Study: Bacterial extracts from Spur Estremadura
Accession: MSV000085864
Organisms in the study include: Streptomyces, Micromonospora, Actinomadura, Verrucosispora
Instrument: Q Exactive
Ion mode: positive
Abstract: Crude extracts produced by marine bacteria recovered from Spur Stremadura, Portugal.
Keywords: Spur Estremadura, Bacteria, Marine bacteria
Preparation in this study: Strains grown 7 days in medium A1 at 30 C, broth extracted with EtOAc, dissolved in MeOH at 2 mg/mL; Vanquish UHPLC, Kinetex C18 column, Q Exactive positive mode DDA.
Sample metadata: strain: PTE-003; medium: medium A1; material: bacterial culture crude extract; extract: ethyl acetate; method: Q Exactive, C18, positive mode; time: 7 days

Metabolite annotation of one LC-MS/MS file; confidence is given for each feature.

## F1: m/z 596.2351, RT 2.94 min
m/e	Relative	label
89.0602	0.323	C4H9O2+
133.0860	0.043	C6H13O3+
149.0233	1.000	C8H5O3+
193.0496	0.273	C10H9O4+
237.0755	0.120	C12H13O5+
281.1019	0.134	C14H17O6+
473.1442	0.229
Annotation?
Likely formula C28H34O13 ([M+NH4]+, ion C28H38NO13+). Confidence 0.99.
Structure candidates for C28H34O13 [M+NH4]+, most likely first: O=C(OCCOCCO)c1ccccc1C(=O)OCCOCCOC(=O)c1ccccc1C(=O)OCCOCCO (0.16) | none of these (0.84)

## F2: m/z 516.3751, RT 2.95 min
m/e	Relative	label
75.0447	0.636	C3H7O2+
97.0653	0.217	C6H9O+
99.0808	0.317	C6H11O+
113.0602	0.438	C6H9O2+
115.0757	0.975	C6H11O2+
117.0913	0.486	C6H13O2+
133.0860	1.000	C6H13O3+
173.1173	0.751	C9H17O3+
191.1277	0.679	C9H19O4+
249.1206	0.092
249.1691	0.290	C12H25O5+
252.0314	0.348
294.0411	0.143
306.0417	0.110
307.2112	0.187
341.0796	0.122
365.2512	0.089
499.3478	0.322	C24H51O10+ loss of NH3
Best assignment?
Likely formula C24H50O10 ([M+NH4]+, ion C24H54NO10+). Confidence 0.94.

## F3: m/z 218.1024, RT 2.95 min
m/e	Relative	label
87.0446	1.000	C4H7O2+
116.0708	0.108	C5H10NO2+
158.0811	0.302	C7H12NO3+ loss of C2H4O2
Best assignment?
Likely formula C9H15NO5 ([M+H]+, ion C9H16NO5+). Confidence 0.97.
Structure candidates for C9H15NO5 [M+H]+, most likely first: CC(=O)OCCN1CC(O)CC1C(=O)O (in silico) (0.07) | 2-[2-acetyloxyethyl(formyl)amino]ethyl acetate, CC(=O)OCCN(C=O)CCOC(C)=O (0.04) | none of these (0.89)

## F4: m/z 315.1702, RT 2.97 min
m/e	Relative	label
121.0649	1.000	C8H9O+
138.0913	0.252	C8H12NO+
180.1017	0.755	C10H14NO2+
What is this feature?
Likely formula C18H22N2O3 ([M+H]+, ion C18H23N2O3+). Confidence 0.87.

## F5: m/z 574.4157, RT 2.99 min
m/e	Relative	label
75.0447	0.598	C3H7O2+
91.0396	0.077	C3H7O3+
97.0652	0.262	C6H9O+
99.0808	0.378	C6H11O+
101.0967	0.062	C6H13O+
113.0600	0.329	C6H9O2+
115.0756	0.863	C6H11O2+
117.0913	0.638	C6H13O2+
133.0860	1.000	C6H13O3+
173.1173	0.735	C9H17O3+
175.1332	0.159	C9H19O3+
191.1277	0.607	C9H19O4+
210.0013	0.068
231.1590	0.064	C12H23O4+
249.1695	0.248	C12H25O5+
307.2113	0.182	C15H31O6+
365.2529	0.110
557.3901	0.251	C27H57O11+ loss of NH3
Annotation?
Likely formula C27H56O11 ([M+NH4]+, ion C27H60NO11+). Confidence 0.95.

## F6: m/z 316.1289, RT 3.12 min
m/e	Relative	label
98.0605	0.063	C5H8NO+
125.0710	0.076	C6H9N2O+
132.0444	0.318	C8H6NO+
137.0710	0.054	C7H9N2O+
145.0760	0.083	C9H9N2+
146.0600	0.439	C9H8NO+
158.0601	0.041	C10H8NO+
173.0710	0.170	C10H9N2O+
184.0394	0.047	C11H6NO2+
224.1179	0.067	C14H14N3+ loss of C2H4O4
252.1128	0.175	C15H14N3O+ loss of CH2O2 + H2O
253.0970	0.421	C15H13N2O2+ loss of CH5NO2
270.1235	0.219	C15H16N3O2+ loss of CH2O2
280.1076	0.062	C16H14N3O2+ loss of 2 H2O
298.1184	1.000	C16H16N3O3+ loss of H2O
Best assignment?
Likely formula C16H17N3O4 ([M+H]+, ion C16H18N3O4+). Confidence 0.98.
Structure candidates for C16H17N3O4 [M+H]+, most likely first: Asperochramide D, O=C1NC(CC2(O)C(=O)Nc3ccccc32)C(=O)N2CCCC12 (0.34) | O=C1C2CC3(O)c4cccc(O)c4NC3N2C(=O)C2CCCN12 (in silico) (0.03) | none of these (0.63)

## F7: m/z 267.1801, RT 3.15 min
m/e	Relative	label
75.0447	0.962	C3H7O2+
85.0652	0.043	C5H9O+
89.0603	0.063	C4H9O2+
91.0394	0.107	C3H7O3+
97.0652	0.211	C6H9O+
99.0808	0.196	C6H11O+
113.0599	0.200	C6H9O2+
115.0756	0.552	C6H11O2+
117.0912	0.146	C6H13O2+
133.0859	1.000	C6H13O3+
151.0962	0.045	C6H15O4+
173.1172	0.193	C9H17O3+ loss of C3H10O3
191.1277	0.150	C9H19O4+ loss of C3H8O2
267.1798	0.231	C12H27O6+ precursor
Annotation?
The ion is C12H27O6+. Confidence 1.00.

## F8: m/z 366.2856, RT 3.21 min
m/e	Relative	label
98.0968	0.637	C6H12N+
100.1125	0.026	C6H14N+
116.1072	0.247	C6H14NO+
156.1381	0.062	C9H18NO+
174.1135	0.027	C8H16NO3+
174.1488	0.287	C9H20NO2+
232.1905	0.165	C12H26NO3+
290.2319	0.046	C15H32NO4+ loss of C3H8O2
366.2849	1.000	C18H40NO6+ precursor
What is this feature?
Likely formula C18H39NO6 ([M+H]+, ion C18H40NO6+). Likely class: Organooxygen compounds. Confidence 0.95.
Structure candidates for C18H39NO6 [M+H]+, most likely first: CC(O)COC(C)CN(CC(C)OCC(C)O)CC(C)OCC(C)O (in silico) (0.16) | CC(CO)OC(C)CN(CC(C)OC(C)CO)CC(C)OC(C)CO (0.13) | none of these (0.71)

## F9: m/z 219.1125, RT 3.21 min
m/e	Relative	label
91.0547	0.041	C7H7+
120.0809	1.000	C8H10N+ loss of C4H5NO2
146.0964	0.102	C10H12N+ loss of C2H3NO2
167.0300	0.045
174.0913	0.066	C11H12NO+ loss of CH3NO
176.0354	0.043
191.1177	0.135	C11H15N2O+ loss of CO
202.1098	0.041
219.1128	0.271	C12H15N2O2+ precursor
Best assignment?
The ion is C12H15N2O2+. Likely class: Carboxylic acids and derivatives. Confidence 1.00.
Structure candidates for C12H14N2O2 [M+H]+, most likely first: Cyclo(L-Phe-Ala), CC1NC(=O)C(Cc2ccccc2)NC1=O (0.46) | none of these (0.54)

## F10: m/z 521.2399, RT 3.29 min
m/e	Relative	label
86.0605	0.171	C4H8NO+
120.0808	0.243	C8H10N+
233.1281	0.044	C13H17N2O2+
261.1229	1.000	C14H17N2O3+
Best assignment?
The ion is C28H33N4O6+. Confidence 1.00.

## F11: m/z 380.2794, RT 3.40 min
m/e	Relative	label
87.0446	0.233	C4H7O2+
88.0762	0.243	C4H10NO+
135.0803	0.051	C9H11O+
148.0967	1.000	C6H14NO3+
149.0960	0.097	C10H13O+
163.1116	0.071	C11H15O+
233.1898	0.164	C16H25O+
380.2789	0.127	C22H38NO4+ precursor
Best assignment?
The ion is C22H38NO4+. Confidence 0.99.

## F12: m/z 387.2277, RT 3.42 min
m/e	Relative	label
121.0648	1.000	C8H9O+
138.0912	0.506	C8H12NO+
194.1173	0.896	C11H16NO2+
What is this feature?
The ion is C22H31N2O4+. Confidence 1.00.

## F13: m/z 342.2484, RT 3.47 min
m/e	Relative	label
75.0446	0.595	C3H7O2+
85.0653	0.044	C5H9O+
91.0394	0.075	C3H7O3+
97.0651	0.220	C6H9O+
99.0808	0.296	C6H11O+
113.0599	0.308	C6H9O2+
115.0755	0.808	C6H11O2+
117.0911	0.135	C6H13O2+
133.0859	1.000	C6H13O3+
173.1171	0.507	C9H17O3+
191.1276	0.678
209.1381	0.060	C9H21O5+
249.1693	0.146	C12H25O5+ loss of C3H11NO2
267.1798	0.109	C12H27O6+ loss of C3H9NO
307.2113	0.047	C15H31O6+ loss of H2O + NH3
325.2216	1.000	C15H33O7+ loss of NH3
What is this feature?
Likely formula C15H32O7 ([M+NH4]+, ion C15H36NO7+). Confidence 0.99.
Structure candidates for C15H32O7 [M+NH4]+, most likely first: CC(O)COCC(COCC(C)OCC(C)O)OCC(C)O (0.12) | none of these (0.88)

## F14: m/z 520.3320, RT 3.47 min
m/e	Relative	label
87.0445	0.090	C4H7O2+
89.0602	1.000	C4H9O2+
98.9845	0.100
121.0649	0.418	C8H9O+
133.0859	0.675	C6H13O3+
138.0913	0.184
177.1120	0.187	C8H17O4+
194.1174	0.329	C11H16NO2+
503.3062	0.120	C22H47O12+ loss of NH3
Annotation?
The ion is C22H50NO12+. Likely class: Organooxygen compounds. Confidence 0.98.

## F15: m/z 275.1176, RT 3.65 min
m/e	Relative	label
107.0493	0.556	C7H7O+
169.0758	1.000	C11H9N2+
275.1176	0.162	C18H15N2O+ precursor
Identity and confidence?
The ion is C18H15N2O+. Confidence 0.99.

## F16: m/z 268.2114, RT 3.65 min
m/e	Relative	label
86.0970	0.040
99.0808	0.046	C6H11O+
115.0756	0.050	C6H11O2+
117.0912	1.000	C6H13O2+
175.1328	0.277	C9H19O3+ loss of C3H11NO2
212.1070	0.073
227.1390	0.074
233.1747	0.049	C12H25O4+ loss of H2O + NH3
251.1851	0.853	C12H27O5+ loss of NH3
Annotation?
Likely formula C12H26O5 ([M+NH4]+, ion C12H30NO5+). Likely class: Organooxygen compounds. Confidence 0.99.
Structure candidates for C12H26O5 [M+NH4]+, most likely first: 3-[3-[3-(3-hydroxypropoxy)propoxy]propoxy]propan-1-ol, OCCCOCCCOCCCOCCCO (0.22) | CC(O)COCC(C)OC(C)COCC(C)O (0.10) | CC(O)COC(C)COCC(C)OCC(C)O (0.03) | none of these (0.65)

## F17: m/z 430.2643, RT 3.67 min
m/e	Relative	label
87.0446	1.000	C4H7O2+
89.0602	0.151	C4H9O2+
133.0859	0.103	C6H13O3+
175.0475	0.042
413.2392	0.045	C18H37O10+ loss of NH3
What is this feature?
Likely formula C18H36O10 ([M+NH4]+, ion C18H40NO10+). Confidence 0.99.
Structure candidates for C18H36O10 [M+NH4]+, most likely first: CC(=O)OCCOCCOCCOCCOCCOCCOCCOCCO (in silico) (0.19) | OCCOCCOCCOC=COCCOCCOCCOCCOCCO (0.04) | none of these (0.77)

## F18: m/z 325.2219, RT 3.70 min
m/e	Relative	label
75.0447	0.866	C3H7O2+
91.0394	0.102	C3H7O3+
97.0651	0.204	C6H9O+
99.0808	0.248	C6H11O+
113.0600	0.253	C6H9O2+
115.0756	0.595	C6H11O2+
117.0912	0.307	C6H13O2+
130.0651	0.127
133.0859	1.000	C6H13O3+
173.1172	0.303	C9H17O3+
191.1277	0.297	C9H19O4+
249.1695	0.076	C12H25O5+ loss of C3H8O2
267.1800	0.042	C12H27O6+ loss of C3H6O
284.1393	0.057
325.2221	0.283	C15H33O7+ precursor
Identity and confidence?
Likely formula C15H32O7 ([M+H]+, ion C15H33O7+). Confidence 0.97.
Structure candidates for C15H32O7 [M+H]+, most likely first: CC(O)COCC(COCC(C)OCC(C)O)OCC(C)O (0.12) | CC(O)COC(C)COCC(O)COC(C)COC(C)CO (0.05) | none of these (0.83)

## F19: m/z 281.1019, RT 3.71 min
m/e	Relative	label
89.0602	0.181	C4H9O2+
133.0860	0.056	C6H13O3+
149.0232	0.403	C8H5O3+
193.0495	1.000	C10H9O4+ loss of C4H8O2
263.0812	0.085
281.1012	0.192	C14H17O6+ precursor
What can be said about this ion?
The ion is C14H17O6+. Confidence 0.99.
Structure candidates for C14H18O7 [M+H-H2O]+, most likely first: 2-[2-[2-(2-hydroxyethoxy)ethoxy]ethoxycarbonyl]benzoic acid, O=C(O)c1ccccc1C(=O)OCCOCCOCCO (0.30) | 4-[2-[2-(2-hydroxyethoxy)ethoxy]ethoxycarbonyl]benzoic acid, O=C(O)c1ccc(C(=O)OCCOCCOCCO)cc1 (0.05) | O=C(OCCO)c1ccccc1C(=O)OCCOCCO (in silico) (0.04) | none of these (0.61)

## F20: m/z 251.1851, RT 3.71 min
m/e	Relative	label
98.9846	0.116
99.0808	0.085	C6H11O+
115.0756	0.068	C6H11O2+
117.0912	1.000	C6H13O2+
175.1327	0.157	C9H19O3+ loss of C3H8O2
251.1852	0.190	C12H27O5+ precursor
Which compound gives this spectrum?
The ion is C12H27O5+. Likely class: Organooxygen compounds. Confidence 1.00.

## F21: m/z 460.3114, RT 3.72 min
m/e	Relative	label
87.0445	0.130	C4H7O2+
89.0602	1.000	C4H9O2+
131.0706	0.042	C6H11O3+
133.0859	0.688	C6H13O3+
147.1014	0.046	C7H15O3+
177.1120	0.193	C8H17O4+
358.2538	0.051
395.9397	0.062
443.2858	0.074	C20H43O10+ loss of NH3
Annotation?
Likely formula C20H42O10 ([M+NH4]+, ion C20H46NO10+). Likely class: Organooxygen compounds. Confidence 0.96.

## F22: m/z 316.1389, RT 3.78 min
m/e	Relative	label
89.0602	0.097	C4H9O2+
149.0232	1.000	C8H5O3+
193.0494	0.382
237.0755	0.041	C12H13O5+ loss of C2H9NO2
281.1017	0.110	C14H17O6+ loss of H2O + NH3
Best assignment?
Likely formula C14H18O7 ([M+NH4]+, ion C14H22NO7+). Confidence 1.00.
Structure candidates for C14H18O7 [M+NH4]+, most likely first: 4-[2-[2-(2-hydroxyethoxy)ethoxy]ethoxycarbonyl]benzoic acid, O=C(O)c1ccc(C(=O)OCCOCCOCCO)cc1 (0.08) | 2-[2-[2-(2-hydroxyethoxy)ethoxy]ethoxycarbonyl]benzoic acid, O=C(O)c1ccccc1C(=O)OCCOCCOCCO (0.07) | O=C(OCCO)c1ccccc1C(=O)OCCOCCO (in silico) (0.04) | none of these (0.81)

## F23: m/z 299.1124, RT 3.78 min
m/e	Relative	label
89.0602	0.083	C4H9O2+
149.0233	1.000	C8H5O3+
177.1385	0.195
193.0495	0.217	C10H9O4+
Identity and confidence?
Likely formula C14H18O7 ([M+H]+, ion C14H19O7+). Confidence 0.99.
Structure candidates for C14H18O7 [M+H]+, most likely first: O=C(OCCO)c1ccccc1C(=O)OCCOCCO (in silico) (0.13) | 2-[2-[2-(2-hydroxyethoxy)ethoxy]ethoxycarbonyl]benzoic acid, O=C(O)c1ccccc1C(=O)OCCOCCOCCO (0.09) | none of these (0.78)

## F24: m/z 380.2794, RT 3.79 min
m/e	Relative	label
87.0445	0.245	C4H7O2+
88.0762	0.234	C4H10NO+
121.0649	0.057	C8H9O+
135.0804	0.096	C9H11O+
148.0967	1.000	C6H14NO3+
149.0960	0.096	C10H13O+
163.1117	0.067	C11H15O+
233.1897	0.214	C16H25O+
258.0721	0.097
380.2788	0.143	C22H38NO4+ precursor
What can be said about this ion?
The ion is C22H38NO4+. Confidence 0.99.

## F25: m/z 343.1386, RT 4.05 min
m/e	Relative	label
89.0602	0.290	C4H9O2+
144.0444	0.041
149.0233	1.000	C8H5O3+
193.0494	0.124	C10H9O4+
237.0755	0.102	C12H13O5+
255.0860	0.175	C12H15O6+ loss of C4H8O2
278.9822	0.072
281.1017	0.483	C14H17O6+ loss of C2H6O2
343.1404	0.079	C16H23O8+ precursor
Identity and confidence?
Likely formula C16H22O8 ([M+H]+, ion C16H23O8+). Likely class: Benzene and substituted derivatives. Confidence 0.94.
Structure candidates for C16H22O8 [M+H]+, most likely first: bis[2-(2-hydroxyethoxy)ethyl] benzene-1,3-dicarboxylate, O=C(OCCOCCO)c1cccc(C(=O)OCCOCCO)c1 (0.11) | bis[2-(2-hydroxyethoxy)ethyl] benzene-1,4-dicarboxylate, O=C(OCCOCCO)c1ccc(C(=O)OCCOCCO)cc1 (0.10) | none of these (0.79)

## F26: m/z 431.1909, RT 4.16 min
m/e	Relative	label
89.0602	0.721	C4H9O2+
133.0860	0.160	C6H13O3+
149.0233	1.000	C8H5O3+
159.0277	0.048
177.1120	0.136	C8H17O4+
193.0495	0.110	C10H9O4+
281.1017	0.050	C14H17O6+
321.0758	0.062
325.1281	0.070	C16H21O7+
Which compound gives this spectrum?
Likely formula C20H30O10 ([M+H]+, ion C20H31O10+). Likely class: Benzene and substituted derivatives. Confidence 0.99.
Structure candidates for C20H30O10 [M+H]+, most likely first: O=C(OCCOCCOCCO)c1ccccc1C(=O)OCCOCCOCCO (0.45) | O=C(OCCOCCO)c1ccccc1C(=O)OCCOCCOCCOCCO (in silico) (0.05) | none of these (0.50)

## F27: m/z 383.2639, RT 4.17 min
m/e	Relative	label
75.0446	0.712	C3H7O2+
87.0445	0.116	C4H7O2+
91.0394	0.078	C3H7O3+
97.0652	0.214	C6H9O+
99.0808	0.272	C6H11O+
113.0599	0.287	C6H9O2+
115.0756	0.660	C6H11O2+
117.0912	0.403	C6H13O2+
133.0859	1.000	C6H13O3+
173.1171	0.467	C9H17O3+
191.1277	0.375	C9H19O4+
249.1694	0.173	C12H25O5+
278.1019	0.108
307.2117	0.055	C15H31O6+ loss of C3H8O2
318.9657	0.051
319.0752	0.167
325.2215	0.065	C15H33O7+ loss of C3H6O
383.2640	0.188	C18H39O8+ precursor
Best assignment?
Likely formula C18H38O8 ([M+H]+, ion C18H39O8+). Likely class: Organooxygen compounds. Confidence 0.94.

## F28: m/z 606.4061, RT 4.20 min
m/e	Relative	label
87.0446	0.176	C4H7O2+
89.0602	1.000	C4H9O2+
131.0701	0.053	C6H11O3+
133.0859	0.653	C6H13O3+
177.1121	0.167	C8H17O4+
What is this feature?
Likely formula C27H56O13 ([M+NH4]+, ion C27H60NO13+). Likely class: Organooxygen compounds. Confidence 0.99.

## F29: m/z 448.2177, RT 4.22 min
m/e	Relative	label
89.0602	0.707	C4H9O2+
133.0859	0.173	C6H13O3+
149.0232	1.000	C8H5O3+
177.1120	0.146	C8H17O4+
193.0494	0.099	C10H9O4+
237.0753	0.096	C12H13O5+
281.1016	0.073
325.1277	0.217
Annotation?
Likely formula C20H30O10 ([M+NH4]+, ion C20H34NO10+). Likely class: Benzene and substituted derivatives. Confidence 0.99.
Structure candidates for C20H30O10 [M+NH4]+, most likely first: O=C(OCCOCCOCCO)c1ccccc1C(=O)OCCOCCOCCO (0.43) | O=C(OCCOCCOCCO)c1ccc(C(=O)OCCOCCOCCO)cc1 (0.06) | O=C(OCCOCCO)c1ccccc1C(=O)OCCOCCOCCOCCO (in silico) (0.05) | none of these (0.46)
